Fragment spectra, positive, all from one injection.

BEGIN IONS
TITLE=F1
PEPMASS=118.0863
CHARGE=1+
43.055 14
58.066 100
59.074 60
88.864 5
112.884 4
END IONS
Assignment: The ion is C5H12NO2+. Class: Carboxylic acids and derivatives. Confidence 1.00. Observed at 6.3 min.
Annotated peaks: 58.066 C3H8N+ (loss of C2H4O2)

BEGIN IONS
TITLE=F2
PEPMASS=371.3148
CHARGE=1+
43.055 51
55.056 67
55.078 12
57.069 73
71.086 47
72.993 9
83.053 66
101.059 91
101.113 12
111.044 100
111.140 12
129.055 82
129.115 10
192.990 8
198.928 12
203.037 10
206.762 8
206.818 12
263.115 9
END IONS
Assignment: The ion is C22H43O4+. Confidence 0.97. Observed at 3.5 min.
Annotated peaks: 43.055 C3H7+; 57.069 C4H9+; 71.086 C5H11+; 101.059 C5H9O2+; 111.044 C6H7O2+; 129.055 C6H9O3+

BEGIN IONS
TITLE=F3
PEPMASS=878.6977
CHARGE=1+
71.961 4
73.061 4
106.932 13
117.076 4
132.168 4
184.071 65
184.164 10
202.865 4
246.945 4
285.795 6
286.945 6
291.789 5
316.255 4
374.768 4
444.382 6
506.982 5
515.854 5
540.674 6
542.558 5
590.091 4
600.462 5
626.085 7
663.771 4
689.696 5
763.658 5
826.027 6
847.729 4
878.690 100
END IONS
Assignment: Lipid: PC O-44:5 (C52H96NO7P, [M+H]+). Observed at 7.5 min.
Annotated peaks: 444.382 C29H50NO2+; 689.696 C50H89+; 878.690 C52H97NO7P+ precursor

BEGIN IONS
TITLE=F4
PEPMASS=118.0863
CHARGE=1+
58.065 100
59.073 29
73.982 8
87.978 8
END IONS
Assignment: The ion is C5H12NO2+. Confidence 1.00. Observed at 5.8 min.
Annotated peaks: 58.065 C3H8N+ (loss of C2H4O2)

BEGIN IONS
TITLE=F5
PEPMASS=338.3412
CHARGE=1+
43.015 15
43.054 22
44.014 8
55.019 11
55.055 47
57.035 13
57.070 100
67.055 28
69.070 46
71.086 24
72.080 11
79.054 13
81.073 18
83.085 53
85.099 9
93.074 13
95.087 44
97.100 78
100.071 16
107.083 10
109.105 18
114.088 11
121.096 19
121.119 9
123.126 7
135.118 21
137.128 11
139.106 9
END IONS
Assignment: The ion is C22H44NO+. Confidence 1.00. Observed at 3.7 min.
Annotated peaks: 43.054 C3H7+; 44.014 CH2NO+; 55.055 C4H7+; 57.070 C4H9+; 67.055 C5H7+; 69.070 C5H9+; 71.086 C5H11+; 72.080 C4H10N+; 79.054 C6H7+; 83.085 C6H11+; 97.100 C7H13+

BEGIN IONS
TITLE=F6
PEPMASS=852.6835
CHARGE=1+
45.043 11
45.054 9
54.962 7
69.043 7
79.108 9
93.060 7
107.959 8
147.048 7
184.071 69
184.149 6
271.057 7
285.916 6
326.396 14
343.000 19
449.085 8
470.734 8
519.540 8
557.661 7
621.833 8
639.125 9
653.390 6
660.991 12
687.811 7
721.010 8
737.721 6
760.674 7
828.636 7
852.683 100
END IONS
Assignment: ether phosphatidylcholine; PC O-42:4; C50H94NO7P; [M+H]+. Observed at 7.5 min.
Annotated peaks: 184.071 C9H12O4+•; 852.683 C50H95NO7P+ precursor

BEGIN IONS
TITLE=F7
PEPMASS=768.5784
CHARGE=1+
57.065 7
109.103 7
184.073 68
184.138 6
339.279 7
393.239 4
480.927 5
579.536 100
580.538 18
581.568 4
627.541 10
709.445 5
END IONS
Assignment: Formula only (level 4): ion C40H83NO10P+; adduct uncertain. Observed at 5.7 min.
Annotated peaks: 184.073 C5H15NO4P+

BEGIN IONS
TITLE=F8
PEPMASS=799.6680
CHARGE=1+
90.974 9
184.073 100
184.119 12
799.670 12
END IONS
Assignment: Fragments are those of a sphingomyelin. Mass fits SM 41:2;O2, C46H91N2O6P, as [M+H]+. Observed at 6.5 min.
Annotated peaks: 184.073 C5H15NO4P+; 799.670 C46H92N2O6P+ precursor

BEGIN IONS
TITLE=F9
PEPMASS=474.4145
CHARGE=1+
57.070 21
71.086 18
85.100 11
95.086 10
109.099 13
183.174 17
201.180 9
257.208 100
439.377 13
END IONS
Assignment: Head-group and chain ions give diacylglycerol: DG 12:0_12:0, C27H52O5, [M+NH4]+. Observed at 4.3 min.
Annotated peaks: 57.070 C4H9+; 71.086 C5H11+; 85.100 C6H13+; 95.086 C7H11+; 183.174 C12H23O+; 439.377 C27H51O4+ (loss of H2O + NH3)

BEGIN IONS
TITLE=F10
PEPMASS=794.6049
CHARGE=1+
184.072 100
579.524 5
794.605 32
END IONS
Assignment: Lipid: PC O-38:5 (C46H84NO7P, [M+H]+). Sum composition; the individual chains are not resolved. Observed at 5.6 min.
Annotated peaks: 184.072 C5H15NO4P+; 794.605 C46H85NO7P+ precursor

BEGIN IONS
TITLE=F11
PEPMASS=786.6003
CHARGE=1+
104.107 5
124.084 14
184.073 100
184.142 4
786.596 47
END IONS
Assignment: Level 3: PC 36:2 | C44H84NO8P | [M+H]+. Observed at 6.1 min.
Annotated peaks: 104.107 C5H14NO+; 184.073 C5H15NO4P+; 786.596 C44H85NO8P+ precursor

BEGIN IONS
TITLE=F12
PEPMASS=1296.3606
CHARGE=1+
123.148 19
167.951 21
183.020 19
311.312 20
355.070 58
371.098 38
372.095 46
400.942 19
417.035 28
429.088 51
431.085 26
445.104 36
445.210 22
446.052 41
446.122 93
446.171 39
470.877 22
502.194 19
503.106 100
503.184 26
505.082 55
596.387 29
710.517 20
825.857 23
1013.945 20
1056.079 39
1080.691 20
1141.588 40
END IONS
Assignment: Not annotated. Observed at 7.8 min.

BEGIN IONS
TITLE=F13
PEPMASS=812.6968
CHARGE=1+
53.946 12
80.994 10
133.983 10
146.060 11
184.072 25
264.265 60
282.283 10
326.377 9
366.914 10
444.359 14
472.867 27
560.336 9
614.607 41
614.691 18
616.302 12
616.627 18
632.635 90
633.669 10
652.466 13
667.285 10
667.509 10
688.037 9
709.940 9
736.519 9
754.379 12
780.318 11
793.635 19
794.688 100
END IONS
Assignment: Lipid: HexCer 18:1;O2/24:0 (C48H93NO8, [M+H]+). Observed at 7.8 min.
Annotated peaks: 146.060 C9H8NO+; 326.377 C22H48N+; 444.359 C32H46N+; 614.607 C38H80NO4+; 794.688 C48H92NO7+ (loss of H2O)

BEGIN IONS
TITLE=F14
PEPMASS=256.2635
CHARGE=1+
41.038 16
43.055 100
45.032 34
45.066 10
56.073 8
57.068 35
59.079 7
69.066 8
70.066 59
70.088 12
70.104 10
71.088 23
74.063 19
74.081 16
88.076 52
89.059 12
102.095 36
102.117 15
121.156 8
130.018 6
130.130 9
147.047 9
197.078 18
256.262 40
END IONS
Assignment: Ion C16H34NO+, likely [M+H]+ of C16H33NO; structure open. Confidence 0.91. Observed at 2.5 min.
Candidates, with the chance of each: 4-Dodecylmorpholine, CCCCCCCCCCCCN1CCOCC1 as [M+H]+ 0.10; Lauryldiethanolamine, CCCCCCCCCCCCN(CCO)CCO as [M+H-H2O]+ 0.07; other 0.83
Annotated peaks: 41.038 C3H5+; 43.055 C3H7+; 45.032 C2H5O+; 70.066 C4H8N+; 88.076 C4H10NO+; 256.262 C16H34NO+ precursor

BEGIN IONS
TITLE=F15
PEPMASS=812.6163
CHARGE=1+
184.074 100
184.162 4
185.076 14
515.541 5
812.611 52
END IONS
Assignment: [M+H]+ of PC 38:3, C46H86NO8P (rule-based lipid annotation). Observed at 5.9 min.

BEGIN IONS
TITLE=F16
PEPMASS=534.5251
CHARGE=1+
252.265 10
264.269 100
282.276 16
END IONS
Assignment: Head-group and chain ions give ceramide: Cer 18:1;O2/17:0, C35H69NO3, [M+H-H2O]+. Observed at 6.1 min.

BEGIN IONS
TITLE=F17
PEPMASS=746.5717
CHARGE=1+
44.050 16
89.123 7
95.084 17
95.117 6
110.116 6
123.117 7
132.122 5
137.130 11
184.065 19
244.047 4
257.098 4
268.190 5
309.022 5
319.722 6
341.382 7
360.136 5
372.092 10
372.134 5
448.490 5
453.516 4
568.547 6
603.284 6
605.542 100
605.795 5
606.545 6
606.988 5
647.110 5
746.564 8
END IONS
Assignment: The ion is C41H81NO8P+. Class: Glycerophospholipids. Confidence 0.97. Observed at 6.5 min.
Annotated peaks: 44.050 C2H6N+; 95.084 C7H11+; 123.117 C9H15+; 268.190 C15H26NO3+; 746.564 C41H81NO8P+ precursor

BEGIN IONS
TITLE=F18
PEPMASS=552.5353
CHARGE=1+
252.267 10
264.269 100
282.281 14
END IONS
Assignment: [M+H]+ of Cer 18:1;O2/17:0, C35H69NO3; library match, given at the level the spectrum supports. Double-bond positions are not determined. Observed at 6.1 min.
Annotated peaks: 252.267 C17H34N+; 264.269 C18H34N+

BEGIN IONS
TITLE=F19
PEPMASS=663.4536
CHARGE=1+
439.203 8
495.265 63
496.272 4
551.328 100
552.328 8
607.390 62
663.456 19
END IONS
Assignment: Tris(2,4-di-tert-butylphenyl)phosphate, C42H63O4P, [M+H]+, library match (level 2). SMILES CC(C)(C)c1ccc(OP(=O)(Oc2ccc(C(C)(C)C)cc2C(C)(C)C)Oc2ccc(C(C)(C)C)cc2C(C)(C)C)c(C(C)(C)C)c1. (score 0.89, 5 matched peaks). Observed at 6.0 min.
Annotated peaks: 439.203 C26H32O4P+; 495.265 C30H40O4P+; 551.328 C34H48O4P+; 607.390 C38H56O4P+ (loss of C4H8); 663.456 C42H64O4P+ precursor

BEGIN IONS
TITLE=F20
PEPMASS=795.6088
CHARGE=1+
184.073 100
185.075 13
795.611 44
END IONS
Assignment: No annotation. Observed at 5.5 min.

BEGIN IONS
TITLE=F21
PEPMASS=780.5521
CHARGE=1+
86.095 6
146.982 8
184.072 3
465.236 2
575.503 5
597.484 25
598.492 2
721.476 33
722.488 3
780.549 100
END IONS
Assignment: Ion C42H80NNaO8P+, likely [M+Na]+ of C42H80NO8P; structure open. Class: Glycerophospholipids. Confidence 0.95. Observed at 5.1 min.
Annotated peaks: 465.236 C23H39NaO6P+; 575.503 C37H67O4+; 721.476 C39H71NaO8P+ (loss of C3H9N); 780.549 C42H80NNaO8P+ precursor

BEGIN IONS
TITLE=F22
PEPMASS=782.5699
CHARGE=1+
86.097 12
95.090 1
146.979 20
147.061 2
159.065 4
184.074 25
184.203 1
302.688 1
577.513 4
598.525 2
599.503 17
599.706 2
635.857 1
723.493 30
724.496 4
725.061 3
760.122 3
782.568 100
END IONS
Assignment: The ion is C42H82NNaO8P+. Class: Glycerophospholipids. Confidence 0.97. Observed at 5.6 min.
Annotated peaks: 86.097 C5H12N+; 159.065 C7H11O4+; 184.074 C12H10NO+; 577.513 C35H70NaO4+; 598.525 C34H74NNaO3P+; 599.503 C39H67O4+; 723.493 C39H73NaO8P+ (loss of C3H9N); 782.568 C42H82NNaO8P+ precursor

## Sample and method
Preparation in this study: Urine frozen at -80 C; analysed by Q-TOF LC-MS/MS in positive mode; pooled group samples injected at two volumes.
Run type: pooled QC
Method: Q-TOF LC-MS/MS positive mode
Data set: Metabolomics Workbench ST000329 - GNPS - Minimal change disease and focal segmental sclerosis in urine
